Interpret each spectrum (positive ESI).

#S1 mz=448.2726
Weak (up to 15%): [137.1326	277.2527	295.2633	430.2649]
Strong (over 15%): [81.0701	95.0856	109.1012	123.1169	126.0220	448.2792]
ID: The ion is C22H42NO6S+. Elutes at 6.2 min.
Peak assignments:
- m/z 295.2633 C19H35O2+ (C3H7NO4S lost)
- m/z 277.2527 C19H33O+ (C3H9NO5S lost)
- m/z 137.1326 C10H17+
- m/z 126.0220 C2H8NO3S+
- m/z 123.1169 C9H15+
- m/z 109.1012 C8H13+
- m/z 95.0856 C7H11+
- m/z 81.0701 C6H9+

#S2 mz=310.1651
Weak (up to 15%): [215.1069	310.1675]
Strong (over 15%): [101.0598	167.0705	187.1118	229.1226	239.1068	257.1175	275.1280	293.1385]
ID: The ion is C16H24NO5+. Elutes at 6.2 min.
Peak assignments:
- m/z 310.1675 C16H24NO5+ (precursor)
- m/z 293.1385 C16H21O5+ (NH3 lost)
- m/z 275.1280 C16H19O4+ (H2O + NH3 lost)
- m/z 257.1175 C16H17O3+ (2 H2O + NH3 lost)
- m/z 239.1068 C16H15O2+ (H9NO3 lost)
- m/z 229.1226 C15H17O2+ (CH7NO3 lost)
- m/z 215.1069 C14H15O2+ (C2H9NO3 lost)
- m/z 187.1118 C13H15O+ (C3H9NO4 lost)
- m/z 167.0705 C9H11O3+ (C7H13NO2 lost)
- m/z 101.0598 C5H9O2+

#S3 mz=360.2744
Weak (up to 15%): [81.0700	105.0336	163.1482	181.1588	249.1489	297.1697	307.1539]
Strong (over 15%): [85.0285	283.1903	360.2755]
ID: Lipid: CAR 12:0;O (C19H37NO5, [M+H]+). Elutes at 6.2 min.
Peak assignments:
- m/z 360.2755 C19H38NO5+ (precursor)
- m/z 283.1903 C16H27O4+ (C3H11NO lost)
- m/z 181.1588 C12H21O+ (C7H17NO4 lost)
- m/z 163.1482 C12H19+ (C7H19NO5 lost)
- m/z 105.0336 C7H5O+
- m/z 85.0285 C4H5O2+
- m/z 81.0700 C6H9+

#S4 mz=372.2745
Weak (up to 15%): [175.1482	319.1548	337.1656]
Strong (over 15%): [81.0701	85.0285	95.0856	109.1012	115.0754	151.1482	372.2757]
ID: Level 3: CAR 13:1;O | C20H37NO5 | [M+H]+. Elutes at 6.2 min.
Peak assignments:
- m/z 372.2757 C20H38NO5+ (precursor)
- m/z 175.1482 C13H19+ (C7H19NO5 lost)
- m/z 151.1482 C11H19+
- m/z 115.0754 C6H11O2+
- m/z 109.1012 C8H13+
- m/z 95.0856 C7H11+
- m/z 85.0285 C4H5O2+
- m/z 81.0701 C6H9+

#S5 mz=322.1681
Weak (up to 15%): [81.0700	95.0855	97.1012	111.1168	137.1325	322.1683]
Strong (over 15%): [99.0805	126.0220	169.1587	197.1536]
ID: C14H28NO5S+; most likely C14H27NO5S as [M+H]+. No structure assigned. Likely class: Fatty Acyls. Elutes at 6.3 min.
Peak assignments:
- m/z 322.1683 C14H28NO5S+ (precursor)
- m/z 197.1536 C12H21O2+ (C2H7NO3S lost)
- m/z 169.1587 C11H21O+ (C3H7NO4S lost)
- m/z 137.1325 C10H17+ (C4H11NO5S lost)
- m/z 126.0220 C2H8NO3S+ (C12H20O2 lost)
- m/z 99.0805 C6H11O+
- m/z 95.0855 C7H11+
Possible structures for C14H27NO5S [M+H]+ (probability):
- CCCCCC(=O)CCCCCC(=O)NCCS(=O)(=O)O (in silico) (6%)
- CCCCCCCC(=O)CCCC(=O)NCCS(=O)(=O)O (in silico) (6%)
- CCCCCCCCC(=O)CCC(=O)NCCS(=O)(=O)O (in silico) (4%)
- other (84%)

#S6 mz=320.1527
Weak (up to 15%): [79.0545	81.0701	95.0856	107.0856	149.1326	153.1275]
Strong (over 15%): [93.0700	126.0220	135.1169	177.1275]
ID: The ion is C14H26NO5S+. Elutes at 6.6 min.
Peak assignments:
- m/z 177.1275 C12H17O+ (C2H9NO4S lost)
- m/z 153.1275 C10H17O+ (C4H9NO4S lost)
- m/z 149.1326 C11H17+ (C3H9NO5S lost)
- m/z 135.1169 C10H15+ (C4H11NO5S lost)
- m/z 126.0220 C2H8NO3S+ (C12H18O2 lost)
- m/z 107.0856 C8H11+
- m/z 95.0856 C7H11+
- m/z 93.0700 C7H9+
- m/z 81.0701 C6H9+
- m/z 79.0545 C6H7+

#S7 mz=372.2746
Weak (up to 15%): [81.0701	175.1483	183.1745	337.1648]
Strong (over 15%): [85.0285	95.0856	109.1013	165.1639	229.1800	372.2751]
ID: [M+H]+ of CAR 13:1;O, C20H37NO5 (rule-based lipid annotation). Elutes at 6.9 min.
Peak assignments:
- m/z 372.2751 C20H38NO5+ (precursor)
- m/z 229.1800 C13H25O3+ (C7H13NO2 lost)
- m/z 183.1745 C12H23O+ (C8H15NO4 lost)
- m/z 175.1483 C13H19+ (C7H19NO5 lost)
- m/z 165.1639 C12H21+
- m/z 109.1013 C8H13+
- m/z 95.0856 C7H11+
- m/z 85.0285 C4H5O2+
- m/z 81.0701 C6H9+

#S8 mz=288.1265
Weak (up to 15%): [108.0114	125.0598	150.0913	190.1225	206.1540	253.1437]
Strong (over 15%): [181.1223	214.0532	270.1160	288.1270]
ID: Tentative composition C13H22NO4S+. Elutes at 6.9 min.
Peak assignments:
- m/z 288.1270 C13H22NO4S+ (precursor)
- m/z 270.1160 C13H20NO3S+ (H2O lost)
- m/z 214.0532 C9H12NO3S+ (C4H10O lost)
- m/z 206.1540 C13H20NO+ (H2O3S lost)
- m/z 190.1225 C12H16NO+ (CH6O3S lost)
- m/z 181.1223 C11H17O2+ (C2H5NO2S lost)
- m/z 150.0913 C9H12NO+ (C4H10O3S lost)
- m/z 125.0598 C7H9O2+ (C6H13NO2S lost)
- m/z 108.0114 C2H6NO2S+ (C11H16O2 lost)

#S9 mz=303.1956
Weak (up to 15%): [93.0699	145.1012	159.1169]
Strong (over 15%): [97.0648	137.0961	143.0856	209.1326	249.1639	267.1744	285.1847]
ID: The ion is C19H27O3+. Elutes at 7.0 min.
Peak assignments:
- m/z 285.1847 C19H25O2+ (H2O lost)
- m/z 267.1744 C19H23O+ (2 H2O lost)
- m/z 249.1639 C19H21+ (3 H2O lost)
- m/z 209.1326 C16H17+ (C3H10O3 lost)
- m/z 159.1169 C12H15+ (C7H12O3 lost)
- m/z 145.1012 C11H13+ (C8H14O3 lost)
- m/z 143.0856 C11H11+ (C8H16O3 lost)
- m/z 137.0961 C9H13O+ (C10H14O2 lost)
- m/z 97.0648 C6H9O+
- m/z 93.0699 C7H9+

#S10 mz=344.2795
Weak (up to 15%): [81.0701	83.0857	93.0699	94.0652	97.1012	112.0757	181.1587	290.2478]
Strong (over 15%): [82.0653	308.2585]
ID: The ion is C19H38NO4+. Elutes at 7.0 min.
Peak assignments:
- m/z 308.2585 C19H34NO2+ (2 H2O lost)
- m/z 290.2478 C19H32NO+ (3 H2O lost)
- m/z 181.1587 C12H21O+ (C7H17NO3 lost)
- m/z 112.0757 C6H10NO+
- m/z 97.1012 C7H13+
- m/z 94.0652 C6H8N+
- m/z 93.0699 C7H9+
- m/z 83.0857 C6H11+
- m/z 82.0653 C5H8N+
- m/z 81.0701 C6H9+

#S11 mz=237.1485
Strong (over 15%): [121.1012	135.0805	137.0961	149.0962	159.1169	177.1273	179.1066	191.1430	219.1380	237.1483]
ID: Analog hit: Damsin | C=C1C(=O)OC2C1CCC(C)C1CCC(=O)C12C | [M+H]+ | delta -12.0000 | -C. (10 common, 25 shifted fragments) Formula C14H20O3, [M+H]+. The formula is firmer than the structure. Elutes at 7.1 min.
Peak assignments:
- m/z 237.1483 C14H21O3+ (precursor)
- m/z 219.1380 C14H19O2+ (H2O lost)
- m/z 191.1430 C13H19O+ (CH2O2 lost)
- m/z 179.1066 C11H15O2+ (C3H6O lost)
- m/z 177.1273 C12H17O+ (C2H4O2 lost)
- m/z 159.1169 C12H15+ (C2H6O3 lost)
- m/z 149.0962 C10H13O+ (C4H8O2 lost)
- m/z 137.0961 C9H13O+ (C5H8O2 lost)
- m/z 135.0805 C9H11O+ (C5H10O2 lost)

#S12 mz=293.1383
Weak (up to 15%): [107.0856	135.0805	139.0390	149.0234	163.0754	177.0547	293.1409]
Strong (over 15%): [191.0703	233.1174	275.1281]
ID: The ion is C16H21O5+. Elutes at 7.1 min.
Peak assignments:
- m/z 293.1409 C16H21O5+ (precursor)
- m/z 275.1281 C16H19O4+ (H2O lost)
- m/z 233.1174 C14H17O3+ (C2H4O2 lost)
- m/z 191.0703 C11H11O3+ (C5H10O2 lost)
- m/z 177.0547 C10H9O3+ (C6H12O2 lost)
- m/z 163.0754 C10H11O2+ (C6H10O3 lost)
- m/z 149.0234 C8H5O3+ (C8H16O2 lost)
- m/z 139.0390 C7H7O3+ (C9H14O2 lost)
- m/z 135.0805 C9H11O+ (C7H10O4 lost)
- m/z 107.0856 C8H11+ (C8H10O5 lost)

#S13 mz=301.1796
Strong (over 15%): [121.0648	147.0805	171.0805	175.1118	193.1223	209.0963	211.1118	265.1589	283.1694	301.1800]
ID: The ion is C19H25O3+. Likely class: Steroids and steroid derivatives. Elutes at 7.3 min.
Peak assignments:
- m/z 301.1800 C19H25O3+ (precursor)
- m/z 283.1694 C19H23O2+ (H2O lost)
- m/z 265.1589 C19H21O+ (2 H2O lost)
- m/z 211.1118 C15H15O+ (C4H10O2 lost)
- m/z 193.1223 C12H17O2+ (C7H8O lost)
- m/z 175.1118 C12H15O+ (C7H10O2 lost)
- m/z 171.0805 C12H11O+ (C7H14O2 lost)
- m/z 147.0805 C10H11O+ (C9H14O2 lost)
- m/z 121.0648 C8H9O+ (C11H16O2 lost)

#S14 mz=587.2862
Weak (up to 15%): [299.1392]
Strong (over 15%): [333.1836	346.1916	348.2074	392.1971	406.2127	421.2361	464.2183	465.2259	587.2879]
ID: C33H39N4O6+; most likely C33H38N4O6 as [M+H]+. No structure assigned. Likely class: Tetrapyrroles and derivatives. Elutes at 7.3 min.
Peak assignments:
- m/z 587.2879 C33H39N4O6+ (precursor)
- m/z 465.2259 C26H31N3O5+•
- m/z 464.2183 C26H30N3O5+ (C7H9NO lost)
- m/z 421.2361 C25H31N3O3+•
- m/z 406.2127 C24H28N3O3+ (C9H11NO3 lost)
- m/z 392.1971 C23H26N3O3+ (C10H13NO3 lost)
- m/z 348.2074 C22H26N3O+
- m/z 346.1916 C22H24N3O+
- m/z 333.1836 C21H23N3O+•
- m/z 299.1392 C17H19N2O3+
Possible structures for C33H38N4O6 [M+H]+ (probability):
- C=CC1=C(C)C(Cc2[nH]c(C=c3[nH]c(=CC4=NC(=O)C(C)C4=CC)c(C)c3CCC(=O)O)c(CCC(=O)O)c2C)NC1=O (46%)
- other (54%)

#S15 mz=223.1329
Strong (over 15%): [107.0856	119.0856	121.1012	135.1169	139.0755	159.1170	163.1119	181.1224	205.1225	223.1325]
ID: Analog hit: Terrecyclic Acid | C=C1C(=O)CC2C3CCC(C(=O)O)C12CC3(C)C | [M+H]+ | delta -26.0157 | -C2H2. 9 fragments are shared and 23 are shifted. Ion C13H19O3+, neutral C13H18O3. Treat the relationship as a lead only. Elutes at 7.3 min.
Peak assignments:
- m/z 223.1325 C13H19O3+ (precursor)
- m/z 205.1225 C13H17O2+ (H2O lost)
- m/z 181.1224 C11H17O2+ (C2H2O lost)
- m/z 163.1119 C11H15O+ (C2H4O2 lost)
- m/z 159.1170 C12H15+ (CH2O2 + H2O lost)
- m/z 139.0755 C8H11O2+ (C5H8O lost)
- m/z 135.1169 C10H15+ (C3H4O3 lost)
- m/z 119.0856 C9H11+ (C4H8O3 lost)
- m/z 107.0856 C8H11+ (C5H8O3 lost)

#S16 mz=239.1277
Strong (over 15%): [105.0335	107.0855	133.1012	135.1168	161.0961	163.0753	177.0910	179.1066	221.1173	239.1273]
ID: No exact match. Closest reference: Loliolide, CC1(C)CC(O)CC2(C)OC(=O)C=C12 ([M+H]+ 197.1172), shifted by +42.0106 (+C2H2O). 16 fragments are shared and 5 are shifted. Likely C13H18O4, observed as [M+H]+. Most simply an acetyl group added, position undetermined. The link is tentative. Elutes at 7.4 min.
Peak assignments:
- m/z 239.1273 C13H19O4+ (precursor)
- m/z 221.1173 C13H17O3+ (H2O lost)
- m/z 179.1066 C11H15O2+ (C2H4O2 lost)
- m/z 177.0910 C11H13O2+ (C2H6O2 lost)
- m/z 163.0753 C10H11O2+ (C3H8O2 lost)
- m/z 161.0961 C11H13O+ (C2H6O3 lost)
- m/z 135.1168 C10H15+ (C3H4O4 lost)
- m/z 133.1012 C10H13+ (C3H6O4 lost)
- m/z 107.0855 C8H11+ (C5H8O4 lost)

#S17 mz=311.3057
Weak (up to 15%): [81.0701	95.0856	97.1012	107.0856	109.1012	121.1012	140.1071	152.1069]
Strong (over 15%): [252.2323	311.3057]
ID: The ion is C19H39N2O+. Elutes at 7.5 min.
Peak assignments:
- m/z 311.3057 C19H39N2O+ (precursor)
- m/z 252.2323 C16H30NO+ (C3H9N lost)
- m/z 152.1069 C9H14NO+ (C10H25N lost)
- m/z 140.1071 C8H14NO+ (C11H25N lost)
- m/z 109.1012 C8H13+
- m/z 107.0856 C8H11+
- m/z 97.1012 C7H13+
- m/z 95.0856 C7H11+
- m/z 81.0701 C6H9+

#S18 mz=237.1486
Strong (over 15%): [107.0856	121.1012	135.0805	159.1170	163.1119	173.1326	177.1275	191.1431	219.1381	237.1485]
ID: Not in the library, but it fragments like Terrecyclic Acid (C=C1C(=O)CC2C3CCC(C(=O)O)C12CC3(C)C) offset by -12.0000 = -C. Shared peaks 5, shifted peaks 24. Ion C14H21O3+, neutral C14H20O3. Treat the relationship as a lead only. Elutes at 7.6 min.
Peak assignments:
- m/z 237.1485 C14H21O3+ (precursor)
- m/z 219.1381 C14H19O2+ (H2O lost)
- m/z 191.1431 C13H19O+ (CH2O2 lost)
- m/z 177.1275 C12H17O+ (C2H4O2 lost)
- m/z 173.1326 C13H17+ (CH2O2 + H2O lost)
- m/z 163.1119 C11H15O+ (C3H6O2 lost)
- m/z 159.1170 C12H15+ (C2H6O3 lost)
- m/z 135.0805 C9H11O+ (C5H10O2 lost)
- m/z 107.0856 C8H11+ (C6H10O3 lost)

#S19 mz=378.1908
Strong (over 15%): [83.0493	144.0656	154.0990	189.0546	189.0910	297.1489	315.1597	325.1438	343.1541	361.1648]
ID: The ion is C20H28NO6+. Elutes at 7.6 min.
Peak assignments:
- m/z 361.1648 C20H25O6+ (NH3 lost)
- m/z 343.1541 C20H23O5+ (H2O + NH3 lost)
- m/z 325.1438 C20H21O4+ (2 H2O + NH3 lost)
- m/z 315.1597 C19H23O4+ (CH5NO2 lost)
- m/z 297.1489 C19H21O3+ (CH7NO3 lost)
- m/z 189.0910 C12H13O2+ (C8H15NO4 lost)
- m/z 189.0546 C11H9O3+ (C9H19NO3 lost)
- m/z 83.0493 C5H7O+

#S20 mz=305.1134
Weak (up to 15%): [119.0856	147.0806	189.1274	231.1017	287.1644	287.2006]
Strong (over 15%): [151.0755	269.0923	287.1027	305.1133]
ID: Tentative composition C15H17N2O5+. Elutes at 7.6 min.
Peak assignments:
- m/z 305.1133 C15H17N2O5+ (precursor)
- m/z 287.1027 C15H15N2O4+ (H2O lost)
- m/z 269.0923 C15H13N2O3+ (2 H2O lost)
- m/z 231.1017 C14H15O3+ (CH2N2O2 lost)
- m/z 189.1274 C13H17O+ (C2N2O4 lost)
- m/z 151.0755 C9H11O2+ (C6H6N2O3 lost)
- m/z 147.0806 C10H11O+ (C5H6N2O4 lost)
- m/z 119.0856 C9H11+ (C6H6N2O5 lost)

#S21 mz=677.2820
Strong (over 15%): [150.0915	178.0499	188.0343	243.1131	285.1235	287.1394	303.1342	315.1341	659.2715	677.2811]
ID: C35H41N4O10+; most likely C35H40N4O10 as [M+H]+. No structure assigned. Likely class: Tetrapyrroles and derivatives. Elutes at 7.7 min.
Peak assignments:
- m/z 677.2811 C35H41N4O10+ (precursor)
- m/z 659.2715 C35H39N4O9+ (H2O lost)
- m/z 315.1341 C17H19N2O4+
- m/z 303.1342 C16H19N2O4+
- m/z 287.1394 C16H19N2O3+
- m/z 285.1235 C16H17N2O3+
- m/z 243.1131 C14H15N2O2+
- m/z 188.0343 C10H6NO3+
- m/z 178.0499 C9H8NO3+
- m/z 150.0915 C9H12NO+

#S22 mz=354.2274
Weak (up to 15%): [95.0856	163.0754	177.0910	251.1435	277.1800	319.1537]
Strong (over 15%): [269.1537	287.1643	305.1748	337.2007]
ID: C19H32NO5+; most likely C19H28O5 as [M+NH4]+. No structure assigned. Elutes at 7.8 min.
Peak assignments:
- m/z 337.2007 C19H29O5+ (NH3 lost)
- m/z 305.1748 C18H25O4+ (CH7NO lost)
- m/z 287.1643 C18H23O3+ (CH9NO2 lost)
- m/z 277.1800 C17H25O3+ (C2H7NO2 lost)
- m/z 269.1537 C18H21O2+ (CH11NO3 lost)
- m/z 251.1435 C18H19O+ (CH13NO4 lost)
- m/z 177.0910 C11H13O2+ (C8H19NO3 lost)
- m/z 163.0754 C10H11O2+ (C9H21NO3 lost)
- m/z 95.0856 C7H11+

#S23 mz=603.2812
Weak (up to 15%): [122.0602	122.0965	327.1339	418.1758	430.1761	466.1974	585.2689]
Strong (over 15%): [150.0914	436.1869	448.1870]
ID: C33H39N4O7+; most likely C33H38N4O7 as [M+H]+. No structure assigned. Likely class: Tetrapyrroles and derivatives. Elutes at 7.9 min.
Peak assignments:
- m/z 466.1974 C25H28N3O6+ (C8H11NO lost)
- m/z 448.1870 C25H26N3O5+ (C8H13NO2 lost)
- m/z 436.1869 C24H26N3O5+ (C9H13NO2 lost)
- m/z 430.1761 C25H24N3O4+ (C8H15NO3 lost)
- m/z 150.0914 C9H12NO+
- m/z 122.0965 C8H12N+
Possible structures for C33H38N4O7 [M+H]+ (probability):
- CCc1c(Cc2[nH]c3c(c2C)C(=O)CC3=C2N=C(C=C3NC(=O)C(C(O)CO)=C3C)C(C)C2CCC(=O)O)[nH]c(C=O)c1C (in silico) (15%)
- other (85%)

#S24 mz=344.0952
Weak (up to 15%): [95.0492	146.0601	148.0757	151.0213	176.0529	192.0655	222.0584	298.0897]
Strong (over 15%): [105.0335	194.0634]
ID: C18H18NO4S+; most likely C18H17NO4S as [M+H]+. No structure assigned. Elutes at 7.9 min.
Peak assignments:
- m/z 298.0897 C17H16NO2S+ (CH2O2 lost)
- m/z 222.0584 C11H12NO2S+ (C7H6O2 lost)
- m/z 194.0634 C10H12NOS+ (C8H6O3 lost)
- m/z 192.0655 C10H10NO3+ (C8H8OS lost)
- m/z 176.0529 C10H10NS+ (C8H8O4 lost)
- m/z 151.0213 C8H7OS+ (C10H11NO3 lost)
- m/z 148.0757 C9H10NO+ (C9H8O3S lost)
- m/z 146.0601 C9H8NO+ (C9H10O3S lost)
- m/z 105.0335 C7H5O+
- m/z 95.0492 C6H7O+
Possible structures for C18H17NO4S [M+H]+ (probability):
- O=C(CSCC(NC(=O)c1ccccc1)C(=O)O)c1ccccc1 (in silico) (21%)
- other (79%)

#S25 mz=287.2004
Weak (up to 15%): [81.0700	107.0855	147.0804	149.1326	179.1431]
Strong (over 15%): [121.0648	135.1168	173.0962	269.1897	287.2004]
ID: The ion is C19H27O2+. Elutes at 8.0 min.
Peak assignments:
- m/z 287.2004 C19H27O2+ (precursor)
- m/z 269.1897 C19H25O+ (H2O lost)
- m/z 179.1431 C12H19O+ (C7H8O lost)
- m/z 173.0962 C12H13O+ (C7H14O lost)
- m/z 149.1326 C11H17+ (C8H10O2 lost)
- m/z 147.0804 C10H11O+ (C9H16O lost)
- m/z 135.1168 C10H15+ (C9H12O2 lost)
- m/z 121.0648 C8H9O+ (C11H18O lost)
- m/z 107.0855 C8H11+ (C11H16O2 lost)
- m/z 81.0700 C6H9+

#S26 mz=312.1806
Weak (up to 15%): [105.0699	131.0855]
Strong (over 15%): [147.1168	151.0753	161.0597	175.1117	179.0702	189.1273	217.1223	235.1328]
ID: The ion is C16H26NO5+. Elutes at 8.2 min.
Peak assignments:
- m/z 235.1328 C14H19O3+ (C2H7NO2 lost)
- m/z 217.1223 C14H17O2+ (C2H9NO3 lost)
- m/z 189.1273 C13H17O+ (C3H9NO4 lost)
- m/z 179.0702 C10H11O3+ (C6H15NO2 lost)
- m/z 175.1117 C12H15O+ (C4H11NO4 lost)
- m/z 161.0597 C10H9O2+ (C6H17NO3 lost)
- m/z 151.0753 C9H11O2+ (C7H15NO3 lost)
- m/z 147.1168 C11H15+ (C5H11NO5 lost)
- m/z 131.0855 C10H11+ (C6H15NO5 lost)
- m/z 105.0699 C8H9+

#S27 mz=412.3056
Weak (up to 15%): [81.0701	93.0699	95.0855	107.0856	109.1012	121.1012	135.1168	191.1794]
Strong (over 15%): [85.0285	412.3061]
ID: [M+H]+ of CAR 16:2;O, C23H41NO5 (rule-based lipid annotation). Elutes at 8.2 min.
Peak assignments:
- m/z 412.3061 C23H42NO5+ (precursor)
- m/z 191.1794 C14H23+
- m/z 135.1168 C10H15+
- m/z 109.1012 C8H13+
- m/z 107.0856 C8H11+
- m/z 95.0855 C7H11+
- m/z 93.0699 C7H9+
- m/z 85.0285 C4H5O2+
- m/z 81.0701 C6H9+

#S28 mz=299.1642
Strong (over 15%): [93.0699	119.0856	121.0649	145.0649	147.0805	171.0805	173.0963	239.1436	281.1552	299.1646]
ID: The ion is C19H23O3+. Elutes at 8.3 min.
Peak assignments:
- m/z 299.1646 C19H23O3+ (precursor)
- m/z 239.1436 C17H19O+ (C2H4O2 lost)
- m/z 173.0963 C12H13O+ (C7H10O2 lost)
- m/z 171.0805 C12H11O+ (C7H12O2 lost)
- m/z 147.0805 C10H11O+ (C9H12O2 lost)
- m/z 145.0649 C10H9O+ (C9H14O2 lost)
- m/z 121.0649 C8H9O+ (C11H14O2 lost)
- m/z 119.0856 C9H11+ (C10H12O3 lost)
- m/z 93.0699 C7H9+

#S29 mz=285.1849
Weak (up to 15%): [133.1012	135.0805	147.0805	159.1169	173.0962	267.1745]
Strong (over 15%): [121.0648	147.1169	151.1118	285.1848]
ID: Level 2: Androsta-1,4-Dien-3,17-Dione | C19H24O2 | [M+H]+ | CC12C=CC(=O)C=C1CCC1C2CCC2(C)C(=O)CCC12. Belongs to Lipids and lipid-like molecules > Steroids and steroid derivatives. Elutes at 8.4 min.
Peak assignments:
- m/z 285.1848 C19H25O2+ (precursor)
- m/z 267.1745 C19H23O+ (H2O lost)
- m/z 173.0962 C12H13O+ (C7H12O lost)
- m/z 159.1169 C12H15+ (C7H10O2 lost)
- m/z 151.1118 C10H15O+ (C9H10O lost)
- m/z 147.1169 C11H15+ (C8H10O2 lost)
- m/z 147.0805 C10H11O+ (C9H14O lost)
- m/z 135.0805 C9H11O+ (C10H14O lost)
- m/z 133.1012 C10H13+ (C9H12O2 lost)
- m/z 121.0648 C8H9O+ (C11H16O lost)

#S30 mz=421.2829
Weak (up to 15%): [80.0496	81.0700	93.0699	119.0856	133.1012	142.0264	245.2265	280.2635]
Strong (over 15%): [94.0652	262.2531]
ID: C20H42N2O5P+; most likely C20H41N2O5P as [M+H]+. No structure assigned. Likely class: Organic phosphoric acids and derivatives. Elutes at 8.5 min.
Peak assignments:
- m/z 280.2635 C18H34NO+ (C2H8NO4P lost)
- m/z 262.2531 C18H32N+ (C2H10NO5P lost)
- m/z 245.2265 C18H29+ (C2H13N2O5P lost)
- m/z 142.0264 C2H9NO4P+
- m/z 133.1012 C10H13+
- m/z 119.0856 C9H11+
- m/z 94.0652 C6H8N+
- m/z 93.0699 C7H9+
- m/z 81.0700 C6H9+
- m/z 80.0496 C5H6N+
Possible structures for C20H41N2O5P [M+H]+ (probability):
- CCCCCCCCCC=CCCC=CC(O)C(N)COP(=O)(O)OCCN (in silico) (16%)
- other (84%)

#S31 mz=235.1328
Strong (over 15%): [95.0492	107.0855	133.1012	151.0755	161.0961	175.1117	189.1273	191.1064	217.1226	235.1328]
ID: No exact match. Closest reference: Dihydroartemisinin, CC1CCC2C(C)C(O)OC3OC4(C)CCC1C32OO4 ([M+H-2H2O]+ 249.1485), shifted by -14.0157 (-CH2). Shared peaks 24, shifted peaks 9. Ion formula C14H19O3+. The scaffold is a hypothesis. Elutes at 8.6 min.
Peak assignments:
- m/z 235.1328 C14H19O3+ (precursor)
- m/z 217.1226 C14H17O2+ (H2O lost)
- m/z 191.1064 C12H15O2+ (C2H4O lost)
- m/z 189.1273 C13H17O+ (CH2O2 lost)
- m/z 175.1117 C12H15O+ (C2H4O2 lost)
- m/z 161.0961 C11H13O+ (C3H6O2 lost)
- m/z 151.0755 C9H11O2+ (C5H8O lost)
- m/z 133.1012 C10H13+ (C4H6O3 lost)
- m/z 107.0855 C8H11+ (C6H8O3 lost)
- m/z 95.0492 C6H7O+ (C8H12O2 lost)

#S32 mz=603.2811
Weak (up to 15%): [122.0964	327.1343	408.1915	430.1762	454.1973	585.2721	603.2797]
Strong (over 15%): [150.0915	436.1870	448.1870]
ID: C33H39N4O7+; most likely C33H38N4O7 as [M+H]+. No structure assigned. Likely class: Tetrapyrroles and derivatives. Elutes at 8.6 min.
Peak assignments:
- m/z 603.2797 C33H39N4O7+ (precursor)
- m/z 585.2721 C33H37N4O6+ (H2O lost)
- m/z 454.1973 C24H28N3O6+ (C9H11NO lost)
- m/z 448.1870 C25H26N3O5+ (C8H13NO2 lost)
- m/z 436.1870 C24H26N3O5+ (C9H13NO2 lost)
- m/z 430.1762 C25H24N3O4+ (C8H15NO3 lost)
- m/z 327.1343 C18H19N2O4+
- m/z 150.0915 C9H12NO+
- m/z 122.0964 C8H12N+
Possible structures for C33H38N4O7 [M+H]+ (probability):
- CCc1c(Cc2[nH]c3c(c2C)C(=O)CC3=C2N=C(C=C3NC(=O)C(C(O)CO)=C3C)C(C)C2CCC(=O)O)[nH]c(C=O)c1C (in silico) (15%)
- other (85%)

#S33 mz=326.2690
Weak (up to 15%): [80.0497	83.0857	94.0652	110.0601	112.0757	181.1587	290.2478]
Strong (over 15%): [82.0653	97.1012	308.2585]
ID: The ion is C19H36NO3+. Elutes at 8.6 min.
Peak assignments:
- m/z 308.2585 C19H34NO2+ (H2O lost)
- m/z 290.2478 C19H32NO+ (2 H2O lost)
- m/z 181.1587 C12H21O+ (C7H15NO2 lost)
- m/z 112.0757 C6H10NO+
- m/z 110.0601 C6H8NO+
- m/z 97.1012 C7H13+
- m/z 94.0652 C6H8N+
- m/z 83.0857 C6H11+
- m/z 82.0653 C5H8N+
- m/z 80.0497 C5H6N+

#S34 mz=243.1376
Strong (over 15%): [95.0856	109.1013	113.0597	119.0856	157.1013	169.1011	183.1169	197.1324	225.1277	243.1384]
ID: The ion is C16H19O2+. Elutes at 8.7 min.
Peak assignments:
- m/z 243.1384 C16H19O2+ (precursor)
- m/z 225.1277 C16H17O+ (H2O lost)
- m/z 197.1324 C15H17+ (CH2O2 lost)
- m/z 183.1169 C14H15+ (C2H4O2 lost)
- m/z 169.1011 C13H13+ (C3H6O2 lost)
- m/z 157.1013 C12H13+ (C4H6O2 lost)
- m/z 119.0856 C9H11+ (C7H8O2 lost)
- m/z 113.0597 C6H9O2+ (C10H10 lost)
- m/z 109.1013 C8H13+ (C8H6O2 lost)
- m/z 95.0856 C7H11+ (C9H8O2 lost)

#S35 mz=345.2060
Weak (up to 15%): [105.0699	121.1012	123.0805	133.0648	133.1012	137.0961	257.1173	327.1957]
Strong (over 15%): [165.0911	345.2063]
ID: The ion is C21H29O4+. Elutes at 8.8 min.
Peak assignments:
- m/z 345.2063 C21H29O4+ (precursor)
- m/z 327.1957 C21H27O3+ (H2O lost)
- m/z 257.1173 C16H17O3+ (C5H12O lost)
- m/z 165.0911 C10H13O2+ (C11H16O2 lost)
- m/z 137.0961 C9H13O+
- m/z 133.1012 C10H13+
- m/z 133.0648 C9H9O+
- m/z 123.0805 C8H11O+
- m/z 105.0699 C8H9+

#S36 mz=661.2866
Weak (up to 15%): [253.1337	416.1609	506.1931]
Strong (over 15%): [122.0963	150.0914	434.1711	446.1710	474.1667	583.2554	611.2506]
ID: C35H41N4O9+; most likely C35H40N4O9 as [M+H]+. No structure assigned. Likely class: Tetrapyrroles and derivatives. Elutes at 8.9 min.
Peak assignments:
- m/z 611.2506 C34H35N4O7+ (CH6O2 lost)
- m/z 583.2554 C33H35N4O6+ (C2H6O3 lost)
- m/z 506.1931 C27H28N3O7+ (C8H13NO2 lost)
- m/z 474.1667 C26H24N3O6+ (C9H17NO3 lost)
- m/z 446.1710 C25H24N3O5+
- m/z 434.1711 C24H24N3O5+
- m/z 416.1609 C24H22N3O4+
- m/z 253.1337 C16H17N2O+
- m/z 150.0914 C9H12NO+
- m/z 122.0963 C8H12N+

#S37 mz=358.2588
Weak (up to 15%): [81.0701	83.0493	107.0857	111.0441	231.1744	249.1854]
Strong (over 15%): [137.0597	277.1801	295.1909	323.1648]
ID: C19H36NO5+; most likely C19H32O5 as [M+NH4]+. No structure assigned. Elutes at 9.0 min.
Peak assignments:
- m/z 295.1909 C17H27O4+ (C2H9NO lost)
- m/z 277.1801 C17H25O3+ (C2H11NO2 lost)
- m/z 249.1854 C16H25O2+ (C3H11NO3 lost)
- m/z 231.1744 C16H23O+ (C3H13NO4 lost)
- m/z 137.0597 C8H9O2+
- m/z 111.0441 C6H7O2+
- m/z 107.0857 C8H11+
- m/z 83.0493 C5H7O+
- m/z 81.0701 C6H9+
Possible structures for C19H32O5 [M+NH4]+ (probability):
- COC(=O)CCCCCCCCCCC1(OC)OC(=O)C(C)=C1C (38%)
- other (62%)

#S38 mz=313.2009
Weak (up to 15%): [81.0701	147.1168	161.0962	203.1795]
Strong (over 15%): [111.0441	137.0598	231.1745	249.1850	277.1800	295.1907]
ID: The ion is C17H29O5+. Elutes at 9.0 min.
Peak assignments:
- m/z 295.1907 C17H27O4+ (H2O lost)
- m/z 277.1800 C17H25O3+ (2 H2O lost)
- m/z 249.1850 C16H25O2+ (CH2O2 + H2O lost)
- m/z 231.1745 C16H23O+ (CH6O4 lost)
- m/z 203.1795 C15H23+ (C2H6O5 lost)
- m/z 161.0962 C11H13O+ (C6H16O4 lost)
- m/z 147.1168 C11H15+ (C6H14O5 lost)
- m/z 137.0598 C8H9O2+ (C9H20O3 lost)
- m/z 111.0441 C6H7O2+
- m/z 81.0701 C6H9+

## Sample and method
Source given for the study: environmental samples
Acquired on: Q Exactive
Study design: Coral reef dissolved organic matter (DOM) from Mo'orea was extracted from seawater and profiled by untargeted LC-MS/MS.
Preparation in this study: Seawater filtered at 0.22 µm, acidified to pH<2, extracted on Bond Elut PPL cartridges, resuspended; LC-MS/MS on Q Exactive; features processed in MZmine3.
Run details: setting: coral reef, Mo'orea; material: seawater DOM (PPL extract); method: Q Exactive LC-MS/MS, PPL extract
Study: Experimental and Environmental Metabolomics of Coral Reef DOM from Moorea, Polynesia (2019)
